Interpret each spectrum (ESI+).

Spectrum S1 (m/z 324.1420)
57.0704:29 62.9822:23 80.9488:17 81.0702:162[C6H9+] 83.0853:17 87.0440:71[C4H7O2+] 95.0856:28 108.8886:20 115.0393:88[C5H7O3+] 123.1169:568[C9H15+] 124.1203:94 155.0316:999[C5H8NaO4+] 156.0357:30 191.0986:21 232.9288:37 277.1407:687 278.1444:91 324.1422:362[C14H23NNaO6+ precursor]
Interpretation: Ion C14H23NNaO6+, likely [M+Na]+ of C14H23NO6; structure open. Class: Fatty Acyls. tR 293 s.

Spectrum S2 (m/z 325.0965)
64.9778:37 68.0498:17 68.9060:16 92.0496:106[C6H6N+] 108.0444:331[C6H6NO+] 109.0476:21 114.1205:16 142.0613:430[C5H8N3O2+] 143.0641:26 156.0114:999[C6H6NO2S+] 157.0150:88 169.0849:22 170.0925:222[C7H12N3O2+] 231.0874:32 232.0389:32 232.9286:31 282.9050:28 297.0652:206[C11H13N4O4S+] 298.0671:26 325.0967:898[C13H17N4O4S+ precursor]
Interpretation: Ion C13H17N4O4S+, likely [M+H]+ of C13H16N4O4S; structure open. Class: Benzene and substituted derivatives. tR 210 s.
Chance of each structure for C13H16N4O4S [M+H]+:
  CCOc1nc(NS(=O)(=O)c2ccc(N)cc2)cc(OC)n1 (in silico): 0.09
  CCOc1cc(NS(=O)(=O)c2ccc(N)cc2)nc(OC)n1 (in silico): 0.05
  CCOc1cc(OC)nc(NS(=O)(=O)c2ccc(N)cc2)n1 (in silico): 0.03
  not listed: 0.83

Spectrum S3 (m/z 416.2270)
81.0700:59[C6H9+] 89.0598:91[C4H9O2+] 99.0440:41[C5H7O2+] 102.0913:69[C5H12NO+] 123.1170:250[C9H15+] 133.0861:79[C6H13O3+] 159.0655:262[C7H11O4+] 202.1074:237[C9H16NO4+] 216.1235:999[C10H18NO4+] 217.1271:174 234.9031:39 242.1403:69[C12H20NO4+] 416.2290:383[C20H34NO8+ precursor]
Interpretation: Ion C20H34NO8+, likely [M+H]+ of C20H33NO8; structure open. tR 128 s.

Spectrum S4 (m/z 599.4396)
57.0341:67[C3H5O+] 59.0497:999[C3H7O+] 80.9481:32 88.9770:29 90.9765:46 117.0912:401[C6H13O2+] 175.1331:139[C9H19O3+] 233.1741:30[C12H25O4+] 417.2847:29
Interpretation: Level 2: PPG (10) | C30H62O11 | [M+H]+ | CC(O)COC(C)COC(C)COC(C)COC(C)COC(C)COC(C)COC(C)COC(C)COC(C)CO. Compound class: Organic oxygen compounds / Organooxygen compounds. tR 274 s.

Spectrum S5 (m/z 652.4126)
56.0562:24 65.9827:23 78.0982:24 87.0444:148[C4H7O2+] 89.0598:999[C4H9O2+] 90.0633:31 120.8760:28 131.0704:35[C6H11O3+] 133.0859:595[C6H13O3+] 177.1120:117[C8H17O4+] 221.1383:29[C10H21O5+] 259.2038:27 284.8564:28
Interpretation: Formula C28H58O15, ion [M+NH4]+. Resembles HO-PEG14-OH (O(CCO)CCOCCOCCOCCOCCOCCOCCOCCOCCOCCOCCOCCOCCO) but not peak for peak; possibly an isomer. tR 155 s.

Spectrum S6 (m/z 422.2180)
57.0672:45 90.9771:110 103.0391:605[C4H7O3+] 135.0804:999[C9H11O+] 149.9940:52 156.9474:59 173.0964:207[C12H13O+] 197.9410:52 209.1176:948[C12H17O3+] 210.1203:86 237.1122:616[C13H17O4+] 238.1163:62 259.1532:51[C13H23O5+] 293.9610:55 294.0710:61 294.1663:52 400.4058:58
Interpretation: Ion C22H32NO7+, likely [M+NH4]+ of C22H28O7; structure open. Class: Benzene and substituted derivatives. tR 232 s.
Chance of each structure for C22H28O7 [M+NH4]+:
  CC(C)(c1ccc(OCC(O)CO)cc1)c1ccc(OCC(O)COC=O)cc1 (in silico): 0.19
  CC(C)(c1ccc(OCC(O)CO)cc1)c1ccc(OCC(CO)OC=O)cc1 (in silico): 0.03
  not listed: 0.78

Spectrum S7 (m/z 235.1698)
57.0704:213[C4H9+] 95.0500:19[C6H7O+] 105.0336:345[C7H5O+] 106.0372:21 112.8634:16 152.9473:85 170.9578:100 175.1480:18[C13H19+] 178.1233:21 179.1069:224[C11H15O2+] 180.1108:18 193.9316:24 195.0878:27 211.9404:18 217.1081:18 217.1955:17 235.1695:999[C15H23O2+ precursor]
Interpretation: Ion C15H23O2+, likely [M+H]+ of C15H22O2; structure open. tR 305 s.
Chance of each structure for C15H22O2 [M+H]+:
  3,5-Ditert-butyl-4-hydroxybenzaldehyde, CC(C)(C)c1cc(C=O)cc(C(C)(C)C)c1O: 0.17
  3,5-Di-tert-butylsalicylaldehyde, CC(C)(C)c1cc(C=O)c(O)c(C(C)(C)C)c1: 0.04
  not listed: 0.79

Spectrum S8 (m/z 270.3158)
57.0704:320[C4H9+] 70.0558:53 71.0859:209[C5H11+] 80.9480:82 84.9599:55 85.1015:74[C6H13+] 95.0857:53 133.9826:117 135.0028:63 161.8147:66 228.2332:70 270.3153:999[C18H40N+ precursor]
Interpretation: Ion formula C18H40N+; adduct and structure open. Class: Organonitrogen compounds. tR 299 s.

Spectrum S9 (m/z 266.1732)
54.0576:40 57.0706:72[C4H9+] 59.0495:58[C3H7O+] 87.0440:433[C4H7O2+] 110.0786:48 164.9185:57 184.0247:61 202.0148:52 202.8948:63 204.1951:49 220.9069:130 266.1723:999[C13H25NNaO3+ precursor]
Interpretation: Ion C13H25NNaO3+, likely [M+Na]+ of C13H25NO3; structure open. Class: Fatty Acyls. Another ion of the same compound would help confirm this. tR 224 s.

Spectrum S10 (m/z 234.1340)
55.0548:12 57.0704:44[C4H9+] 84.9599:28 89.0597:47[C4H9O2+] 101.0597:30 111.0441:221[C6H7O2+] 129.0546:50[C6H9O3+] 152.9474:36 155.0704:288[C8H11O3+] 156.0737:15 166.9818:11 170.9578:41 173.0811:444[C8H13O4+] 174.0844:44 179.1070:98 193.9302:29 199.0968:69[C10H15O4+] 210.9505:51 217.1072:999[C10H17O5+] 218.1110:115 228.9613:12
Interpretation: Ion formula C10H20NO5+; adduct and structure open. tR 138 s.

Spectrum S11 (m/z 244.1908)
57.0705:14 67.0548:20 69.0702:17 81.0701:80[C6H9+] 83.0856:65[C6H11+] 93.0699:18 95.0855:45[C7H11+] 97.1013:47[C7H13+] 107.0857:54[C8H11+] 109.1015:12 111.0802:13 114.0913:18 121.1012:42[C9H13+] 124.1119:19 125.0964:17 135.1164:13 163.1481:117[C12H19+] 173.1329:48[C13H17+] 180.1747:250[C12H22N+] 181.1585:49[C12H21O+] 181.1756:24 190.1591:12 197.0119:11 198.1851:43[C12H24NO+] 208.1696:51[C13H22NO+] 226.1805:999[C13H24NO2+] 227.1633:15 227.1837:138
Interpretation: Ion C13H26NO3+, likely [M+H]+ of C13H25NO3; structure open. Class: Fatty Acyls. tR 223 s.
Chance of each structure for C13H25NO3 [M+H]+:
  13-amino-13-oxotridecanoic acid, NC(=O)CCCCCCCCCCCC(=O)O (in silico): 0.21
  not listed: 0.79

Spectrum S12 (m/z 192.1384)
59.0496:65[C3H7O+] 72.0446:16 73.0651:16 87.0443:21 100.0244:20 100.0757:59[C5H10NO+] 105.9630:26 107.9598:48 109.0645:16 110.0086:46 116.9663:68 119.0492:967[C8H7O+] 120.0526:82 123.9643:16 128.0194:255 129.0203:60 134.0283:14 139.9821:122 140.0300:55 141.9789:13 146.0300:51 149.9530:16 151.0357:16 151.9497:19 167.9769:199 169.9605:17 169.9738:19 192.1383:999[C12H18NO+ precursor]
Interpretation: Ion formula C12H18NO+; adduct and structure open. Class: Benzene and substituted derivatives. tR 231 s.

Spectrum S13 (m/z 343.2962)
92.9761:11 105.0337:67[C7H5O+] 133.0867:12 163.0756:113[C10H11O2+] 178.8110:10 183.1746:15 240.2325:999[C15H30NO+] 241.2357:211
Interpretation: Ion formula C19H39N2O3+; adduct and structure open. Class: Carboxylic acids and derivatives. tR 256 s.

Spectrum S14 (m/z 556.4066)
57.0341:59[C3H5O+] 59.0496:999[C3H7O+] 80.0244:38 115.0755:210[C6H11O2+] 117.0910:345[C6H13O2+] 146.0866:41 175.1334:153[C9H19O3+] 263.1766:35
Interpretation: Ion C27H58NO10+, likely [M+NH4]+ of C27H54O10; structure open. Class: Organooxygen compounds. tR 264 s.
Chance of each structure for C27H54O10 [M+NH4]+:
  CC(O)COC(C)COC(C)COC(C)COC(C)COC(C)COC(C)COC(C)COCC1CO1 (in silico): 0.11
  CC(CO)OCC(C)OCC(C)OCC(C)OCC(C)OCC(C)OCC(C)OCC(C)OCC1CO1 (in silico): 0.03
  not listed: 0.86

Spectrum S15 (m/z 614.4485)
57.0340:49[C3H5O+] 59.0497:999[C3H7O+] 90.9768:30 96.1309:24 97.0648:33 115.0756:288[C6H11O2+] 117.0911:402[C6H13O2+] 173.1169:28 175.1330:144[C9H19O3+] 267.8547:25 447.3460:28 596.5159:29
Interpretation: Ion C30H64NO11+, likely [M+NH4]+ of C30H60O11; structure open. Class: Organooxygen compounds. tR 284 s.
Chance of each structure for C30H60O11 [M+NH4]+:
  CC(O)COC(C)COC(C)COC(C)COC(C)COC(C)COC(C)COC(C)COC(C)COCC1CO1 (in silico): 0.16
  CC(CO)OCC(C)OCC(C)OCC(C)OCC(C)OCC(C)OCC(C)OCC(C)OCC(C)OCC1CO1 (in silico): 0.06
  not listed: 0.78

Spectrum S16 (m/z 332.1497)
58.0657:38 80.9482:10 91.0544:88[C7H7+] 105.0336:80[C7H5O+ benzoyl] 128.9533:14 149.0600:999[C9H9O2+ from *CCOC(=O)c1ccccc1] 150.0633:110 240.2690:47
Interpretation: [M+NH4]+ of C18H18O5: Diethylene glycol dibenzoate, O=C(OCCOCCOC(=O)c1ccccc1)c1ccccc1. Class: Benzene and substituted derivatives. tR 300 s.
Chance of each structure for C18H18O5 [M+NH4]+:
  Diethylene glycol dibenzoate, O=C(OCCOCCOC(=O)c1ccccc1)c1ccccc1: 0.97
  not listed: 0.03

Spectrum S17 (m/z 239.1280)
57.0340:17 57.0705:24 59.0496:133[C3H7O+] 65.0108:19 69.9524:21 73.0290:25 84.9596:23 89.0600:149[C4H9O2+] 90.9767:23 102.9295:18 105.0336:992[C7H5O+] 106.0370:87 133.0856:31 163.0756:999[C10H11O2+] 164.0788:107 174.9918:30 176.0533:19 195.1218:28
Interpretation: Ion C13H19O4+, likely [M+H]+ of C13H18O4; structure open. tR 220 s.
Chance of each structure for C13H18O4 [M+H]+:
  2-[2-(2-methoxyethoxy)ethoxy]-1-phenylethanone, COCCOCCOCC(=O)c1ccccc1: 0.14
  1-(2-hydroxypropoxy)propan-2-yl benzoate, CC(O)COCC(C)OC(=O)c1ccccc1: 0.09
  not listed: 0.77

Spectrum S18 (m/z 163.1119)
57.0705:14 80.9453:105 82.0140:51 84.9598:125 89.0597:19 95.0494:14 98.9558:23 100.0244:274 102.9700:13 105.0336:535[C7H5O+] 106.0372:27 107.0492:999[C7H7O+] 108.0523:86 116.9661:203 117.0699:46[C9H9+] 118.0348:62 121.0161:54 123.0407:16 135.0805:609[C9H11O+] 136.0835:84 138.9857:50 139.0266:19 139.9822:649 140.0298:125 140.9819:82 145.0648:48 147.0916:15 163.1119:467[C11H15O+ precursor]
Interpretation: Ion formula C11H15O+; adduct and structure open. tR 226 s.

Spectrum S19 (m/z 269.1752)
52.0148:46 57.0704:231[C4H9+] 71.0860:138[C5H11+] 80.9481:234 81.0701:59[C6H9+] 90.9767:106 109.1014:244[C8H13+] 132.9874:65 133.9827:137 149.1325:106[C11H17+] 187.0018:64 195.1382:999[C12H19O2+] 196.1413:55 269.1746:129[C15H25O4+ precursor]
Interpretation: Ion formula C15H25O4+; adduct and structure open. tR 295 s.

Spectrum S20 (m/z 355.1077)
59.0495:14 72.0448:23 90.9768:21 106.0651:18 156.0110:43[C6H6NO2S+] 159.0793:14 161.0707:23 167.0275:16 168.0770:45[C7H10N3O2+] 174.1024:22 186.0664:19 187.0732:41 200.0819:72[C11H10N3O+] 229.0723:37 242.0928:58[C13H12N3O2+] 243.0872:161[C12H11N4O2+] 244.0955:218[C12H12N4O2+•] 245.0988:19 248.0337:19 249.1855:48 257.1034:147[C13H13N4O2+] 258.1066:22 259.1188:999[C13H15N4O2+] 260.1219:138 305.0698:981[C13H13N4O3S+] 306.0730:178 323.0804:107[C13H15N4O4S+] 324.0850:20
Interpretation: Ion C14H19N4O5S+, likely [M+H]+ of C14H18N4O5S; structure open. tR 212 s.

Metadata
MS platform: Q Exactive
Study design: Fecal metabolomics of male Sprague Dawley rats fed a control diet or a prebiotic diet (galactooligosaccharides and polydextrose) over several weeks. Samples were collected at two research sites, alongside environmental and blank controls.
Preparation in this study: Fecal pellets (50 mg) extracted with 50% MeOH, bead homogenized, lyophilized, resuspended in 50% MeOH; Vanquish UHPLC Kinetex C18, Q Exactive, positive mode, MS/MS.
This injection: material: water; run type: medium control
Study: ONR RatStudy
Keywords: Sleep Deprivation
MassIVE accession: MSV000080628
